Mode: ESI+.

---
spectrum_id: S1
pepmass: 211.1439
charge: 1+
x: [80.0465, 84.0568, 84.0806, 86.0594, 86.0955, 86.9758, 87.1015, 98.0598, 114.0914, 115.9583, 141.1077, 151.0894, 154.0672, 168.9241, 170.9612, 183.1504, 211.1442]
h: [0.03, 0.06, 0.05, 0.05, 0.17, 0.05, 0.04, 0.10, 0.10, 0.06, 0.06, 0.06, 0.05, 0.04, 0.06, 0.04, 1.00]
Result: Ion formula C11H19N2O2+; adduct and structure open. Observed at 4.8 min.
Structure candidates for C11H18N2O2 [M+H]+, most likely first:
  CCCCC1NC(=O)C2CCCN2C1=O 0.12
  Cyclo(proline-leucine), CC(C)CC1NC(=O)C2CCCN2C1=O 0.07
  other 0.81
Peaks:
  m/z 211.1442 precursor
  m/z 114.0914 C6H12NO+
  m/z 98.0598 C5H8NO+
  m/z 86.0955 C5H12N+
  m/z 86.0594 C4H8NO+
  m/z 84.0806 C5H10N+

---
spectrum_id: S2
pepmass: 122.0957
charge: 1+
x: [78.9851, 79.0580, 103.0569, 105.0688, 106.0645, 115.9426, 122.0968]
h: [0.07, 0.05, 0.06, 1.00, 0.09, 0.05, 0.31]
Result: Ion formula C8H12N+; adduct and structure open. Class: Benzene and substituted derivatives. Observed at 5.2 min.
Peaks:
  m/z 122.0968 precursor
  m/z 106.0645 C7H8N+
  m/z 105.0688 C8H9+

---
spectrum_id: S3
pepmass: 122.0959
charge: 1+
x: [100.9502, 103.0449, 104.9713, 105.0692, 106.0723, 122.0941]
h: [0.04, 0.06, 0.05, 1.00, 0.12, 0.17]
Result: Ion formula C8H12N+; adduct and structure open. Observed at 5.8 min.
Peaks:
  m/z 105.0692 C8H9+

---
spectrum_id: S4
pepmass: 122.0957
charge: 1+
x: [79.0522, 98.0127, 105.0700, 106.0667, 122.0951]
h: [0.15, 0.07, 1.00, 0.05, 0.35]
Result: Ion formula C8H12N+; adduct and structure open. Observed at 5.8 min.
Peaks:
  m/z 122.0951 precursor
  m/z 105.0700 C8H9+

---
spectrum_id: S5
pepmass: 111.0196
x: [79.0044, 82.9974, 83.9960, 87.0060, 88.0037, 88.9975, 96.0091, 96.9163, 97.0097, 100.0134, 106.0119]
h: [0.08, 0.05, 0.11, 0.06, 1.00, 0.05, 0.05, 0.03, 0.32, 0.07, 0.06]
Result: Not annotated. Observed at 6.4 min.

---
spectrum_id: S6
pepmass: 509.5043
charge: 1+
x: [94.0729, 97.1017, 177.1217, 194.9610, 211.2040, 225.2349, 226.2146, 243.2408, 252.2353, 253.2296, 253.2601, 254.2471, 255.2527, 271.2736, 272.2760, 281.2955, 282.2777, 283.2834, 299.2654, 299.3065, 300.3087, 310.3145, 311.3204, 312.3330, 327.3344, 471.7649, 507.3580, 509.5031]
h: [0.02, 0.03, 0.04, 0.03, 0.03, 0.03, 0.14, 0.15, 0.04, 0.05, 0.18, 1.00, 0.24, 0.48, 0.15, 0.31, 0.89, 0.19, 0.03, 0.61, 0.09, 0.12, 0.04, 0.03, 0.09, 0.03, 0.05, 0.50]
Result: C32H65N2O2+; most likely C32H64N2O2 as [M+H]+. No structure assigned. Class: Fatty Acyls. Observed at 9.3 min.
Structure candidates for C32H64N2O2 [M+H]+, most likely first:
  N-[2-(tetradecanoylamino)ethyl]hexadecanamide, CCCCCCCCCCCCCCCC(=O)NCCNC(=O)CCCCCCCCCCCCC 0.50
  other 0.50
Peaks:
  m/z 509.5031 precursor
  m/z 327.3344 C20H43N2O+
  m/z 299.3065 C18H39N2O+
  m/z 282.2777 C18H36NO+
  m/z 281.2955 C18H37N2+
  m/z 271.2736 C16H35N2O+
  m/z 254.2471 C16H32NO+
  m/z 243.2408 C14H31N2O+
  m/z 226.2146 C14H28NO+

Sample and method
Source given for the study: Homo sapiens
Acquired on: maXis
Setting: anaerobic
Method: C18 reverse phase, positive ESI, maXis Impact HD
Medium: brain heart infusion broth
Extract: SPE, 100% methanol elution
Material: culture supernatant
Strain: Lactobacillus gasseri EX336960VC06
Study: HMP cultures full set
